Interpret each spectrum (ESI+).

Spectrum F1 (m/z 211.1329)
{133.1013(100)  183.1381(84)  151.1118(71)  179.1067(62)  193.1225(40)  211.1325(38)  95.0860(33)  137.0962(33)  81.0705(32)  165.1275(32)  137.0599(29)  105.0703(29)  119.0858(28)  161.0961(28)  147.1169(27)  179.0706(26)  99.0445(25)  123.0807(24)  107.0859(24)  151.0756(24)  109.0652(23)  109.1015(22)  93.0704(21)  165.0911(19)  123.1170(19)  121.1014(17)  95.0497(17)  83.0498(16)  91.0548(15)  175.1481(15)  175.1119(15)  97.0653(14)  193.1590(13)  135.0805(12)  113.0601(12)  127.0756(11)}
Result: Ion formula C12H19O3+; adduct and structure open. Retention time: 7.2 min.
Assigned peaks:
211.1325 C12H19O3+ precursor
193.1225 C12H17O2+ (H2O lost)
183.1381 C11H19O2+ (CO lost)
179.1067 C11H15O2+ (CH4O lost)
175.1119 C12H15O+ (2 H2O lost)
165.1275 C11H17O+ (CH2O2 lost)
165.0911 C10H13O2+ (C2H6O lost)
161.0961 C11H13O+ (CH6O2 lost)
151.1118 C10H15O+ (C2H4O2 lost)
151.0756 C9H11O2+ (C3H8O lost)
147.1169 C11H15+ (CH2O2 + H2O lost)
137.0599 C8H9O2+ (C4H10O lost)
127.0756 C7H11O2+ (C5H8O lost)
123.1170 C9H15+ (C3H4O3 lost)
119.0858 C9H11+ (C3H8O3 lost)
113.0601 C6H9O2+ (C6H10O lost)
109.1015 C8H13+ (C4H6O3 lost)
109.0652 C7H9O+ (C5H10O2 lost)
107.0859 C8H11+ (C4H8O3 lost)
105.0703 C8H9+ (C4H10O3 lost)
99.0445 C5H7O2+ (C7H12O lost)
97.0653 C6H9O+ (C6H10O2 lost)
95.0860 C7H11+ (C5H8O3 lost)
95.0497 C6H7O+ (C6H12O2 lost)
93.0704 C7H9+ (C5H10O3 lost)
91.0548 C7H7+ (C5H12O3 lost)
83.0498 C5H7O+ (C7H12O2 lost)
81.0705 C6H9+ (C6H10O3 lost)

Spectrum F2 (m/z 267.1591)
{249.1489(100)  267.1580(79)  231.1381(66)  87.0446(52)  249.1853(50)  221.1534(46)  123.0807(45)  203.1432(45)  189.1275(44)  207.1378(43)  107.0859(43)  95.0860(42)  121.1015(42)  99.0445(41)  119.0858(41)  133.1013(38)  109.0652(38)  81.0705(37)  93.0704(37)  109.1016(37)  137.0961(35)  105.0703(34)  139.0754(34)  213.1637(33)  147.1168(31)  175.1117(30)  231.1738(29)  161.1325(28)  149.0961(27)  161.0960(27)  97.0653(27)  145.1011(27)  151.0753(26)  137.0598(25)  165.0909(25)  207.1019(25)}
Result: Unknown. Retention time: 7.2 min.

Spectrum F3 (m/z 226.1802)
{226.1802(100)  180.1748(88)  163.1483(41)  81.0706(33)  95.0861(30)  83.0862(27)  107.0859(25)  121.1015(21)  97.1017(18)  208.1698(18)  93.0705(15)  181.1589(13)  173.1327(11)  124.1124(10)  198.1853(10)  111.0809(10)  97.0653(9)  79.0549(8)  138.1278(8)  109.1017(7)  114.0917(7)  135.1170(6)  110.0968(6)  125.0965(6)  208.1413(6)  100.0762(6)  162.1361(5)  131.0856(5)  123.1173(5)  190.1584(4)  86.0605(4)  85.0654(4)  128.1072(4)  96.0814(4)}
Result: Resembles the [M+H-H2O]+ spectrum of Brassylic acid (O=C(O)CCCCCCCCCCCC(=O)O, m/z 227.1642); the precursor differs by +HN -O. Ion formula C13H24NO2+. Likely change: O replaced by NH (such as acid to amide). The link is tentative. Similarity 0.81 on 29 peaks. Retention time: 7.3 min.
Assigned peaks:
226.1802 C13H24NO2+ precursor
208.1698 C13H22NO+ (H2O lost)
181.1589 C12H21O+ (CH3NO lost)
180.1748 C12H22N+ (CH2O2 lost)
173.1327 C13H17+ (2 H2O + NH3 lost)
163.1483 C12H19+ (CH5NO2 lost)
138.1278 C9H16N+ (C4H8O2 lost)
135.1170 C10H15+ (C3H9NO2 lost)
131.0856 C10H11+ (C3H13NO2 lost)
128.1072 C7H14NO+ (C6H10O lost)
125.0965 C8H13O+ (C5H11NO lost)
124.1124 C8H14N+ (C5H10O2 lost)
123.1173 C9H15+ (C4H9NO2 lost)
114.0917 C6H12NO+ (C7H12O lost)
111.0809 C7H11O+ (C6H13NO lost)
110.0968 C7H12N+ (C6H12O2 lost)
109.1017 C8H13+ (C5H11NO2 lost)
107.0859 C8H11+ (C5H13NO2 lost)
100.0762 C5H10NO+ (C8H14O lost)
97.1017 C7H13+ (C6H11NO2 lost)
97.0653 C6H9O+ (C7H15NO lost)
96.0814 C6H10N+ (C7H14O2 lost)
95.0861 C7H11+ (C6H13NO2 lost)
93.0705 C7H9+ (C6H15NO2 lost)
85.0654 C5H9O+ (C8H15NO lost)
83.0862 C6H11+ (C7H13NO2 lost)
81.0706 C6H9+ (C7H15NO2 lost)
79.0549 C6H7+ (C7H17NO2 lost)

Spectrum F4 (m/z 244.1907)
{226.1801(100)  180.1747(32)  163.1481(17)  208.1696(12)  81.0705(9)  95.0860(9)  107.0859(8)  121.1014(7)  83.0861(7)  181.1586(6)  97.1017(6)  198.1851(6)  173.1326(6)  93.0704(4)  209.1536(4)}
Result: C13H26NO3+; most likely C13H25NO3 as [M+H]+. No structure assigned. Likely class: Fatty Acyls. Retention time: 7.3 min.
Structure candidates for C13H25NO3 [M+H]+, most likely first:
21% 13-amino-13-oxotridecanoic acid, NC(=O)CCCCCCCCCCCC(=O)O (in silico)
79% other
Assigned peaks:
226.1801 C13H24NO2+ (H2O lost)
209.1536 C13H21O2+ (H2O + NH3 lost)
208.1696 C13H22NO+ (2 H2O lost)
198.1851 C12H24NO+ (CH2O2 lost)
181.1586 C12H21O+ (CH5NO2 lost)
180.1747 C12H22N+ (CH2O2 + H2O lost)
173.1326 C13H17+ (H9NO3 lost)
163.1481 C12H19+ (CH7NO3 lost)
107.0859 C8H11+ (C5H15NO3 lost)
97.1017 C7H13+ (C6H13NO3 lost)
95.0860 C7H11+ (C6H15NO3 lost)
93.0704 C7H9+ (C6H17NO3 lost)
83.0861 C6H11+ (C7H15NO3 lost)
81.0705 C6H9+ (C7H17NO3 lost)

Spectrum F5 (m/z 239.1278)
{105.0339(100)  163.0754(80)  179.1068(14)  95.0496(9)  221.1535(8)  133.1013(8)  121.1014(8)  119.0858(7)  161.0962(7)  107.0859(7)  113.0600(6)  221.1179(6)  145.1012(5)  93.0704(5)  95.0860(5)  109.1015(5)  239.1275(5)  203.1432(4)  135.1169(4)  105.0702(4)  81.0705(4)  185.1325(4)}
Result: C13H19O4+; most likely C13H18O4 as [M+H]+. No structure assigned. Likely class: Benzene and substituted derivatives. Retention time: 7.3 min.
Assigned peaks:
239.1275 C13H19O4+ precursor
221.1179 C13H17O3+ (H2O lost)
179.1068 C11H15O2+ (C2H4O2 lost)
163.0754 C10H11O2+ (C3H8O2 lost)
161.0962 C11H13O+ (C2H6O3 lost)
145.1012 C11H13+ (C2H6O4 lost)
135.1169 C10H15+ (C3H4O4 lost)
119.0858 C9H11+ (C4H8O4 lost)
113.0600 C6H9O2+ (C7H10O2 lost)
109.1015 C8H13+ (C5H6O4 lost)
107.0859 C8H11+ (C5H8O4 lost)
105.0702 C8H9+ (C5H10O4 lost)
105.0339 C7H5O+ (C6H14O3 lost)
95.0860 C7H11+ (C6H8O4 lost)
95.0496 C6H7O+ (C7H12O3 lost)
93.0704 C7H9+ (C6H10O4 lost)
81.0705 C6H9+ (C7H10O4 lost)

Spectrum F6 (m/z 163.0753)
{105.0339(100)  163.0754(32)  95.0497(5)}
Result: Ion formula C10H11O2+; adduct and structure open. Retention time: 7.3 min.
Assigned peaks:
163.0754 C10H11O2+ precursor
105.0339 C7H5O+ (C3H6O lost)
95.0497 C6H7O+ (C4H4O lost)

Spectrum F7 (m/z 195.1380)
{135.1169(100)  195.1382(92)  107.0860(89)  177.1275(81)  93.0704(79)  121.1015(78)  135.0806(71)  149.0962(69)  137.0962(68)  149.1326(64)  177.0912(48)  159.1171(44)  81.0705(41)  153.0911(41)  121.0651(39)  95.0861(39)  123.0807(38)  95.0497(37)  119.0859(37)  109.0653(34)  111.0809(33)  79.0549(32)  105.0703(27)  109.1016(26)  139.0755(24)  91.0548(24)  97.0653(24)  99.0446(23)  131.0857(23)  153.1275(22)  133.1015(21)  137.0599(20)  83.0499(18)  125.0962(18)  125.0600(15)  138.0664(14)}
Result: Ion formula C12H19O2+; adduct and structure open. Retention time: 7.3 min.
Assigned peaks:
195.1382 C12H19O2+ precursor
177.1275 C12H17O+ (H2O lost)
159.1171 C12H15+ (2 H2O lost)
153.1275 C10H17O+ (C2H2O lost)
153.0911 C9H13O2+ (C3H6 lost)
149.1326 C11H17+ (CH2O2 lost)
139.0755 C8H11O2+ (C4H8 lost)
137.0599 C8H9O2+ (C4H10 lost)
135.1169 C10H15+ (C2H4O2 lost)
131.0857 C10H11+ (C2H8O2 lost)
125.0962 C8H13O+ (C4H6O lost)
125.0600 C7H9O2+ (C5H10 lost)
121.0651 C8H9O+ (C4H10O lost)
119.0859 C9H11+ (C3H8O2 lost)
111.0809 C7H11O+ (C5H8O lost)
109.1016 C8H13+ (C4H6O2 lost)
109.0653 C7H9O+ (C5H10O lost)
107.0860 C8H11+ (C4H8O2 lost)
105.0703 C8H9+ (C4H10O2 lost)
99.0446 C5H7O2+ (C7H12 lost)
97.0653 C6H9O+ (C6H10O lost)
95.0861 C7H11+ (C5H8O2 lost)
95.0497 C6H7O+ (C6H12O lost)
93.0704 C7H9+ (C5H10O2 lost)
91.0548 C7H7+ (C5H12O2 lost)
83.0499 C5H7O+ (C7H12O lost)
81.0705 C6H9+ (C6H10O2 lost)
79.0549 C6H7+ (C6H12O2 lost)

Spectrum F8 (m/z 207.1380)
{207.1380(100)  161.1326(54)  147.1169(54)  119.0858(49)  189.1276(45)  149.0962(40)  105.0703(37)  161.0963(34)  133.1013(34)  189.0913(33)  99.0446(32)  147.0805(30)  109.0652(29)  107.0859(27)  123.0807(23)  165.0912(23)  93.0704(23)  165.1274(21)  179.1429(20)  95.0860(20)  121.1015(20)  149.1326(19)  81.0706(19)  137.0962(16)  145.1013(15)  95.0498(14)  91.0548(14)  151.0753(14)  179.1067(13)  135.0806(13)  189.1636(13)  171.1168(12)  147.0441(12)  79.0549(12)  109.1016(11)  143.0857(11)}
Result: Ion formula C13H19O2+; adduct and structure open. Retention time: 7.3 min.
Assigned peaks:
207.1380 C13H19O2+ precursor
189.1276 C13H17O+ (H2O lost)
179.1429 C12H19O+ (CO lost)
179.1067 C11H15O2+ (C2H4 lost)
171.1168 C13H15+ (2 H2O lost)
165.1274 C11H17O+ (C2H2O lost)
165.0912 C10H13O2+ (C3H6 lost)
161.1326 C12H17+ (CH2O2 lost)
161.0963 C11H13O+ (C2H6O lost)
151.0753 C9H11O2+ (C4H8 lost)
149.1326 C11H17+ (C2H2O2 lost)
147.1169 C11H15+ (C2H4O2 lost)
147.0805 C10H11O+ (C3H8O lost)
145.1013 C11H13+ (C2H6O2 lost)
143.0857 C11H11+ (C2H8O2 lost)
119.0858 C9H11+ (C4H8O2 lost)
109.1016 C8H13+ (C5H6O2 lost)
109.0652 C7H9O+ (C6H10O lost)
107.0859 C8H11+ (C5H8O2 lost)
105.0703 C8H9+ (C5H10O2 lost)
99.0446 C5H7O2+ (C8H12 lost)
95.0860 C7H11+ (C6H8O2 lost)
95.0498 C6H7O+ (C7H12O lost)
93.0704 C7H9+ (C6H10O2 lost)
91.0548 C7H7+ (C6H12O2 lost)
81.0706 C6H9+ (C7H10O2 lost)
79.0549 C6H7+ (C7H12O2 lost)

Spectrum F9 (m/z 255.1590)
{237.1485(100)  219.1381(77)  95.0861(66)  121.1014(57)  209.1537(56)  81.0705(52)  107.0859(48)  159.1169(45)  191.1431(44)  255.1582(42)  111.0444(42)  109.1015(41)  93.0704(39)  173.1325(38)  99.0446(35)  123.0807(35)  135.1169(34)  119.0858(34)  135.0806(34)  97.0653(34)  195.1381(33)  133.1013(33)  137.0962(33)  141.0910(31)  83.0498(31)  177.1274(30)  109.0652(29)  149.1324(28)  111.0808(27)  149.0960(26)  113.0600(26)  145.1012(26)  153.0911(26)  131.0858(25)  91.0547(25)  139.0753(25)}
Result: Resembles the [M+H-H2O]+ spectrum of Dihydroartemisinin (CC1CCC2C(C)C(O)OC3OC4(C)CCC1C32OO4, m/z 267.1591); the precursor differs by -C. Ion formula C14H23O4+. The scaffold is a hypothesis. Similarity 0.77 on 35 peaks. Retention time: 7.3 min.
Assigned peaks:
255.1582 C14H23O4+ precursor
237.1485 C14H21O3+ (H2O lost)
219.1381 C14H19O2+ (2 H2O lost)
209.1537 C13H21O2+ (CH2O2 lost)
195.1381 C12H19O2+ (C2H4O2 lost)
191.1431 C13H19O+ (CH2O2 + H2O lost)
177.1274 C12H17O+ (C2H6O3 lost)
173.1325 C13H17+ (CH6O4 lost)
159.1169 C12H15+ (C2H8O4 lost)
149.1324 C11H17+ (C3H6O4 lost)
145.1012 C11H13+ (C3H10O4 lost)
139.0753 C8H11O2+ (C6H12O2 lost)
135.1169 C10H15+ (C4H8O4 lost)
131.0858 C10H11+ (C4H12O4 lost)
119.0858 C9H11+ (C5H12O4 lost)
111.0808 C7H11O+ (C7H12O3 lost)
109.1015 C8H13+ (C6H10O4 lost)
109.0652 C7H9O+ (C7H14O3 lost)
107.0859 C8H11+ (C6H12O4 lost)
97.0653 C6H9O+ (C8H14O3 lost)
95.0861 C7H11+ (C7H12O4 lost)
93.0704 C7H9+ (C7H14O4 lost)
91.0547 C7H7+ (C7H16O4 lost)
83.0498 C5H7O+ (C9H16O3 lost)
81.0705 C6H9+ (C8H14O4 lost)

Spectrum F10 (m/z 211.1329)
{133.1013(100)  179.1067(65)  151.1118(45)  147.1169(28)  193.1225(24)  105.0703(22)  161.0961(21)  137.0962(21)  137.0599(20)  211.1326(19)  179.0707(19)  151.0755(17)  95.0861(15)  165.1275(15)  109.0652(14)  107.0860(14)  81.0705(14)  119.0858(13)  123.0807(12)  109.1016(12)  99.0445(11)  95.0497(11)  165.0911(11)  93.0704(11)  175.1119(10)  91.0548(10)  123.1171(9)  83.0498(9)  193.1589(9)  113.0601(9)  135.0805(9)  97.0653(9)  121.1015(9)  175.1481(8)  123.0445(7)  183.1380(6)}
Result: Ion formula C12H19O3+; adduct and structure open. Retention time: 7.3 min.
Assigned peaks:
211.1326 C12H19O3+ precursor
193.1225 C12H17O2+ (H2O lost)
183.1380 C11H19O2+ (CO lost)
179.1067 C11H15O2+ (CH4O lost)
175.1119 C12H15O+ (2 H2O lost)
165.1275 C11H17O+ (CH2O2 lost)
165.0911 C10H13O2+ (C2H6O lost)
161.0961 C11H13O+ (CH6O2 lost)
151.1118 C10H15O+ (C2H4O2 lost)
151.0755 C9H11O2+ (C3H8O lost)
147.1169 C11H15+ (CH2O2 + H2O lost)
137.0599 C8H9O2+ (C4H10O lost)
123.1171 C9H15+ (C3H4O3 lost)
123.0445 C7H7O2+ (C5H12O lost)
119.0858 C9H11+ (C3H8O3 lost)
113.0601 C6H9O2+ (C6H10O lost)
109.1016 C8H13+ (C4H6O3 lost)
109.0652 C7H9O+ (C5H10O2 lost)
107.0860 C8H11+ (C4H8O3 lost)
105.0703 C8H9+ (C4H10O3 lost)
99.0445 C5H7O2+ (C7H12O lost)
97.0653 C6H9O+ (C6H10O2 lost)
95.0861 C7H11+ (C5H8O3 lost)
95.0497 C6H7O+ (C6H12O2 lost)
93.0704 C7H9+ (C5H10O3 lost)
91.0548 C7H7+ (C5H12O3 lost)
83.0498 C5H7O+ (C7H12O2 lost)
81.0705 C6H9+ (C6H10O3 lost)

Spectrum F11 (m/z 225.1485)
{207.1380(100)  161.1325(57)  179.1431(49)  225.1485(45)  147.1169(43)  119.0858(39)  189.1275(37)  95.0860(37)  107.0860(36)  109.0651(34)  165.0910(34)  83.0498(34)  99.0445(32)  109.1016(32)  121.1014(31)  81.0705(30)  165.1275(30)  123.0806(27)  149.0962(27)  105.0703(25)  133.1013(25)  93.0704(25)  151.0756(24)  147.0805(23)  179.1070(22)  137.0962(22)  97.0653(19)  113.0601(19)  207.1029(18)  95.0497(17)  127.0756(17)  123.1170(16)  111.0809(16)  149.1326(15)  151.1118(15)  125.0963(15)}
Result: C13H21O3+; most likely C13H20O3 as [M+H]+. No structure assigned. Retention time: 7.3 min.
Assigned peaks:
225.1485 C13H21O3+ precursor
207.1380 C13H19O2+ (H2O lost)
189.1275 C13H17O+ (2 H2O lost)
179.1431 C12H19O+ (CH2O2 lost)
179.1070 C11H15O2+ (C2H6O lost)
165.1275 C11H17O+ (C2H4O2 lost)
165.0910 C10H13O2+ (C3H8O lost)
161.1325 C12H17+ (CH2O2 + H2O lost)
151.1118 C10H15O+ (C3H6O2 lost)
151.0756 C9H11O2+ (C4H10O lost)
149.1326 C11H17+ (C2H4O3 lost)
147.1169 C11H15+ (C2H6O3 lost)
147.0805 C10H11O+ (C3H10O2 lost)
127.0756 C7H11O2+ (C6H10O lost)
125.0963 C8H13O+ (C5H8O2 lost)
123.1170 C9H15+ (C4H6O3 lost)
119.0858 C9H11+ (C4H10O3 lost)
113.0601 C6H9O2+ (C7H12O lost)
111.0809 C7H11O+ (C6H10O2 lost)
109.1016 C8H13+ (C5H8O3 lost)
109.0651 C7H9O+ (C6H12O2 lost)
107.0860 C8H11+ (C5H10O3 lost)
105.0703 C8H9+ (C5H12O3 lost)
99.0445 C5H7O2+ (C8H14O lost)
97.0653 C6H9O+ (C7H12O2 lost)
95.0860 C7H11+ (C6H10O3 lost)
95.0497 C6H7O+ (C7H14O2 lost)
93.0704 C7H9+ (C6H12O3 lost)
83.0498 C5H7O+ (C8H14O2 lost)
81.0705 C6H9+ (C7H12O3 lost)

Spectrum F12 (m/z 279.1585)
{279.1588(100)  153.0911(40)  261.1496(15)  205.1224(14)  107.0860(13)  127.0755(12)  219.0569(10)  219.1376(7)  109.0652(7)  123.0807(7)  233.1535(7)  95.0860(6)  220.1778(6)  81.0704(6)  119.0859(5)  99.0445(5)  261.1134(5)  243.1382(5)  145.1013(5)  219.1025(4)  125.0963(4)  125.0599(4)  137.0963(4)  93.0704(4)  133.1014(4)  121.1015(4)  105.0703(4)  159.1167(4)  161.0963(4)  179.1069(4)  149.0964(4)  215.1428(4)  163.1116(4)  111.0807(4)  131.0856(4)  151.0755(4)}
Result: Level 4: C16H23O4+. Retention time: 7.3 min.
Assigned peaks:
279.1588 C16H23O4+ precursor
261.1496 C16H21O3+ (H2O lost)
243.1382 C16H19O2+ (2 H2O lost)
233.1535 C15H21O2+ (CH2O2 lost)
219.1376 C14H19O2+ (C2H4O2 lost)
219.1025 C13H15O3+ (C3H8O lost)
215.1428 C15H19O+ (CH2O2 + H2O lost)
205.1224 C13H17O2+ (C3H6O2 lost)
179.1069 C11H15O2+ (C5H8O2 lost)
163.1116 C11H15O+ (C5H8O3 lost)
161.0963 C11H13O+ (C5H10O3 lost)
159.1167 C12H15+ (C4H8O4 lost)
153.0911 C9H13O2+ (C7H10O2 lost)
151.0755 C9H11O2+ (C7H12O2 lost)
145.1013 C11H13+ (C5H10O4 lost)
131.0856 C10H11+ (C6H12O4 lost)
127.0755 C7H11O2+ (C9H12O2 lost)
125.0963 C8H13O+ (C8H10O3 lost)
125.0599 C7H9O2+ (C9H14O2 lost)
119.0859 C9H11+ (C7H12O4 lost)
111.0807 C7H11O+ (C9H12O3 lost)
109.0652 C7H9O+ (C9H14O3 lost)
107.0860 C8H11+ (C8H12O4 lost)
105.0703 C8H9+ (C8H14O4 lost)
99.0445 C5H7O2+ (C11H16O2 lost)
95.0860 C7H11+ (C9H12O4 lost)
93.0704 C7H9+ (C9H14O4 lost)
81.0704 C6H9+ (C10H14O4 lost)

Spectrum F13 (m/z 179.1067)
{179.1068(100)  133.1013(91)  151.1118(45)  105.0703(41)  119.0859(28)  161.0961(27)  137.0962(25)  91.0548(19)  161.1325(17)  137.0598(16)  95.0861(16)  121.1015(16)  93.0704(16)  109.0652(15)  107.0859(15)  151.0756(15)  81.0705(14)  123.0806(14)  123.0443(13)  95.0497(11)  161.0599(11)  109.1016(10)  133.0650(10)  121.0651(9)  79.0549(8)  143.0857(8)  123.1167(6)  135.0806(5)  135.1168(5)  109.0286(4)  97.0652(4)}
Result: Ion formula C11H15O2+; adduct and structure open. Retention time: 7.3 min.
Assigned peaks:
179.1068 C11H15O2+ precursor
161.0961 C11H13O+ (H2O lost)
151.1118 C10H15O+ (CO lost)
151.0756 C9H11O2+ (C2H4 lost)
143.0857 C11H11+ (2 H2O lost)
137.0598 C8H9O2+ (C3H6 lost)
135.1168 C10H15+ (CO2 lost)
133.0650 C9H9O+ (C2H6O lost)
123.1167 C9H15+ (C2O2 lost)
123.0443 C7H7O2+ (C4H8 lost)
121.0651 C8H9O+ (C3H6O lost)
119.0859 C9H11+ (C2H4O2 lost)
109.1016 C8H13+ (C3H2O2 lost)
109.0652 C7H9O+ (C4H6O lost)
109.0286 C6H5O2+ (C5H10 lost)
107.0859 C8H11+ (C3H4O2 lost)
105.0703 C8H9+ (C3H6O2 lost)
97.0652 C6H9O+ (C5H6O lost)
95.0861 C7H11+ (C4H4O2 lost)
95.0497 C6H7O+ (C5H8O lost)
93.0704 C7H9+ (C4H6O2 lost)
91.0548 C7H7+ (C4H8O2 lost)
81.0705 C6H9+ (C5H6O2 lost)
79.0549 C6H7+ (C5H8O2 lost)

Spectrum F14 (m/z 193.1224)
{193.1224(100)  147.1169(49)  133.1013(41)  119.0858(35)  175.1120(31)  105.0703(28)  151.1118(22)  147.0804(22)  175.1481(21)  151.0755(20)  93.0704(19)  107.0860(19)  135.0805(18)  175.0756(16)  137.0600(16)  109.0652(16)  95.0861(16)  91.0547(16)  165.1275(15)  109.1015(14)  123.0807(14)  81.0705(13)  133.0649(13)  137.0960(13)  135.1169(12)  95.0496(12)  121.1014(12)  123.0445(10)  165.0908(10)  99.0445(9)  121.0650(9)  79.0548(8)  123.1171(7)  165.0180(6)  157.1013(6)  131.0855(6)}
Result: Ion formula C12H17O2+; adduct and structure open. Retention time: 7.4 min.
Assigned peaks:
193.1224 C12H17O2+ precursor
175.1120 C12H15O+ (H2O lost)
165.1275 C11H17O+ (CO lost)
165.0908 C10H13O2+ (C2H4 lost)
157.1013 C12H13+ (2 H2O lost)
151.1118 C10H15O+ (C2H2O lost)
151.0755 C9H11O2+ (C3H6 lost)
147.1169 C11H15+ (CH2O2 lost)
147.0804 C10H11O+ (C2H6O lost)
137.0600 C8H9O2+ (C4H8 lost)
135.1169 C10H15+ (C2H2O2 lost)
133.0649 C9H9O+ (C3H8O lost)
131.0855 C10H11+ (C2H6O2 lost)
123.1171 C9H15+ (C3H2O2 lost)
123.0445 C7H7O2+ (C5H10 lost)
121.0650 C8H9O+ (C4H8O lost)
119.0858 C9H11+ (C3H6O2 lost)
109.1015 C8H13+ (C4H4O2 lost)
109.0652 C7H9O+ (C5H8O lost)
107.0860 C8H11+ (C4H6O2 lost)
105.0703 C8H9+ (C4H8O2 lost)
99.0445 C5H7O2+ (C7H10 lost)
95.0861 C7H11+ (C5H6O2 lost)
95.0496 C6H7O+ (C6H10O lost)
93.0704 C7H9+ (C5H8O2 lost)
91.0547 C7H7+ (C5H10O2 lost)
81.0705 C6H9+ (C6H8O2 lost)
79.0548 C6H7+ (C6H10O2 lost)

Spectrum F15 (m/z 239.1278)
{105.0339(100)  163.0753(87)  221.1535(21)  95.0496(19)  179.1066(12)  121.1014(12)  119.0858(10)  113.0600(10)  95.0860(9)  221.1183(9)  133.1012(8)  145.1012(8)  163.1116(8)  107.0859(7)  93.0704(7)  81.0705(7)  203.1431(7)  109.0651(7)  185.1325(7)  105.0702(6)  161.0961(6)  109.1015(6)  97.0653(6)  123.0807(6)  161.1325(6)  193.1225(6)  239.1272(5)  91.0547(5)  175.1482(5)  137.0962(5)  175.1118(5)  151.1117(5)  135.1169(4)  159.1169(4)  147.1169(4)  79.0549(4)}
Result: C13H19O4+; most likely C13H18O4 as [M+H]+. No structure assigned. Likely class: Benzene and substituted derivatives. Retention time: 7.4 min.
Assigned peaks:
239.1272 C13H19O4+ precursor
221.1183 C13H17O3+ (H2O lost)
193.1225 C12H17O2+ (CH2O2 lost)
179.1066 C11H15O2+ (C2H4O2 lost)
175.1118 C12H15O+ (CH2O2 + H2O lost)
163.1116 C11H15O+ (C2H4O3 lost)
163.0753 C10H11O2+ (C3H8O2 lost)
161.1325 C12H17+ (CH2O4 lost)
161.0961 C11H13O+ (C2H6O3 lost)
159.1169 C12H15+ (CH4O4 lost)
151.1117 C10H15O+ (C3H4O3 lost)
147.1169 C11H15+ (C2H4O4 lost)
145.1012 C11H13+ (C2H6O4 lost)
135.1169 C10H15+ (C3H4O4 lost)
119.0858 C9H11+ (C4H8O4 lost)
113.0600 C6H9O2+ (C7H10O2 lost)
109.1015 C8H13+ (C5H6O4 lost)
109.0651 C7H9O+ (C6H10O3 lost)
107.0859 C8H11+ (C5H8O4 lost)
105.0702 C8H9+ (C5H10O4 lost)
105.0339 C7H5O+ (C6H14O3 lost)
97.0653 C6H9O+ (C7H10O3 lost)
95.0860 C7H11+ (C6H8O4 lost)
95.0496 C6H7O+ (C7H12O3 lost)
93.0704 C7H9+ (C6H10O4 lost)
91.0547 C7H7+ (C6H12O4 lost)
81.0705 C6H9+ (C7H10O4 lost)
79.0549 C6H7+ (C7H12O4 lost)

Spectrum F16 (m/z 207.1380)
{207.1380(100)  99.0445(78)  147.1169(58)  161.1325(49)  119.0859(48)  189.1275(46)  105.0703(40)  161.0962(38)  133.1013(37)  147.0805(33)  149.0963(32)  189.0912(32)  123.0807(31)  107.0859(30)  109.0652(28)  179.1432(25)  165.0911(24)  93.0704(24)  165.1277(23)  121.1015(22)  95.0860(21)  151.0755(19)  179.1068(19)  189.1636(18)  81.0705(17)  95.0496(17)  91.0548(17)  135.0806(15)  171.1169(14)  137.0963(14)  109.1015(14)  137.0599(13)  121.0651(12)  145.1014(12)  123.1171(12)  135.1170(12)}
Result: Ion formula C13H19O2+; adduct and structure open. Retention time: 7.4 min.
Assigned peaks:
207.1380 C13H19O2+ precursor
189.1275 C13H17O+ (H2O lost)
179.1432 C12H19O+ (CO lost)
179.1068 C11H15O2+ (C2H4 lost)
171.1169 C13H15+ (2 H2O lost)
165.1277 C11H17O+ (C2H2O lost)
165.0911 C10H13O2+ (C3H6 lost)
161.1325 C12H17+ (CH2O2 lost)
161.0962 C11H13O+ (C2H6O lost)
151.0755 C9H11O2+ (C4H8 lost)
147.1169 C11H15+ (C2H4O2 lost)
147.0805 C10H11O+ (C3H8O lost)
145.1014 C11H13+ (C2H6O2 lost)
137.0599 C8H9O2+ (C5H10 lost)
135.1170 C10H15+ (C3H4O2 lost)
123.1171 C9H15+ (C4H4O2 lost)
121.0651 C8H9O+ (C5H10O lost)
119.0859 C9H11+ (C4H8O2 lost)
109.1015 C8H13+ (C5H6O2 lost)
109.0652 C7H9O+ (C6H10O lost)
107.0859 C8H11+ (C5H8O2 lost)
105.0703 C8H9+ (C5H10O2 lost)
99.0445 C5H7O2+ (C8H12 lost)
95.0860 C7H11+ (C6H8O2 lost)
95.0496 C6H7O+ (C7H12O lost)
93.0704 C7H9+ (C6H10O2 lost)
91.0548 C7H7+ (C6H12O2 lost)
81.0705 C6H9+ (C7H10O2 lost)

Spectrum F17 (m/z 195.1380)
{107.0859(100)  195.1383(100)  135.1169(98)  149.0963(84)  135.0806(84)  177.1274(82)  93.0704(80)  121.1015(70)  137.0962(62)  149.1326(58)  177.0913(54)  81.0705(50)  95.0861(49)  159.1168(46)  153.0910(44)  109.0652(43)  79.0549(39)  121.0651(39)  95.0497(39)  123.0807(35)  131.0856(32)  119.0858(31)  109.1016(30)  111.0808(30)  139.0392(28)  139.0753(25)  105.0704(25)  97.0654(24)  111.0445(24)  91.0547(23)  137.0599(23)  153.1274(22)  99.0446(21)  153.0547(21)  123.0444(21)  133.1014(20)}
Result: Ion formula C12H19O2+; adduct and structure open. Retention time: 7.4 min.
Assigned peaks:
195.1383 C12H19O2+ precursor
177.1274 C12H17O+ (H2O lost)
159.1168 C12H15+ (2 H2O lost)
153.1274 C10H17O+ (C2H2O lost)
153.0910 C9H13O2+ (C3H6 lost)
149.1326 C11H17+ (CH2O2 lost)
139.0753 C8H11O2+ (C4H8 lost)
137.0599 C8H9O2+ (C4H10 lost)
135.1169 C10H15+ (C2H4O2 lost)
131.0856 C10H11+ (C2H8O2 lost)
123.0444 C7H7O2+ (C5H12 lost)
121.0651 C8H9O+ (C4H10O lost)
119.0858 C9H11+ (C3H8O2 lost)
111.0808 C7H11O+ (C5H8O lost)
111.0445 C6H7O2+ (C6H12 lost)
109.1016 C8H13+ (C4H6O2 lost)
109.0652 C7H9O+ (C5H10O lost)
107.0859 C8H11+ (C4H8O2 lost)
105.0704 C8H9+ (C4H10O2 lost)
99.0446 C5H7O2+ (C7H12 lost)
97.0654 C6H9O+ (C6H10O lost)
95.0861 C7H11+ (C5H8O2 lost)
95.0497 C6H7O+ (C6H12O lost)
93.0704 C7H9+ (C5H10O2 lost)
91.0547 C7H7+ (C5H12O2 lost)
81.0705 C6H9+ (C6H10O2 lost)
79.0549 C6H7+ (C6H12O2 lost)

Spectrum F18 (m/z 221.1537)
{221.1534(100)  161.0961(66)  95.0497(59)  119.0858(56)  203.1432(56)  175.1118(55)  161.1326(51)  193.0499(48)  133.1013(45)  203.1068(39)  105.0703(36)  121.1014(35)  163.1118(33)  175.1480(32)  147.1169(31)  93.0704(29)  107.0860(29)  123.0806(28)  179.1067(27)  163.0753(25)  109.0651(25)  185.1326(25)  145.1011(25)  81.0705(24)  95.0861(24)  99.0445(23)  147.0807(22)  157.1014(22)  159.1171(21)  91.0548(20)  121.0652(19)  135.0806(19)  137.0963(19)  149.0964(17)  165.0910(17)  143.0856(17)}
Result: Ion formula C14H21O2+; adduct and structure open. May be an in-source fragment. Retention time: 7.4 min.
Assigned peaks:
221.1534 C14H21O2+ precursor
203.1432 C14H19O+ (H2O lost)
185.1326 C14H17+ (2 H2O lost)
179.1067 C11H15O2+ (C3H6 lost)
175.1480 C13H19+ (CH2O2 lost)
175.1118 C12H15O+ (C2H6O lost)
165.0910 C10H13O2+ (C4H8 lost)
163.1118 C11H15O+ (C3H6O lost)
163.0753 C10H11O2+ (C4H10 lost)
161.1326 C12H17+ (C2H4O2 lost)
161.0961 C11H13O+ (C3H8O lost)
159.1171 C12H15+ (C2H6O2 lost)
157.1014 C12H13+ (C2H8O2 lost)
147.1169 C11H15+ (C3H6O2 lost)
147.0807 C10H11O+ (C4H10O lost)
145.1011 C11H13+ (C3H8O2 lost)
143.0856 C11H11+ (C3H10O2 lost)
121.0652 C8H9O+ (C6H12O lost)
119.0858 C9H11+ (C5H10O2 lost)
109.0651 C7H9O+ (C7H12O lost)
107.0860 C8H11+ (C6H10O2 lost)
105.0703 C8H9+ (C6H12O2 lost)
99.0445 C5H7O2+ (C9H14 lost)
95.0861 C7H11+ (C7H10O2 lost)
95.0497 C6H7O+ (C8H14O lost)
93.0704 C7H9+ (C7H12O2 lost)
91.0548 C7H7+ (C7H14O2 lost)
81.0705 C6H9+ (C8H12O2 lost)

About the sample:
Study organism: Lingulodinium
Mass spectrometer: Q Exactive
Study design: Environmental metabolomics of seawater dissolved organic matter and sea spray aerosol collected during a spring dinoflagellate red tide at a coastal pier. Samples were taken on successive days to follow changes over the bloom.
Method: positive mode
Material: sea spray aerosol (PPL extracted)
Setting: coastal pier, red tide bloom
Project: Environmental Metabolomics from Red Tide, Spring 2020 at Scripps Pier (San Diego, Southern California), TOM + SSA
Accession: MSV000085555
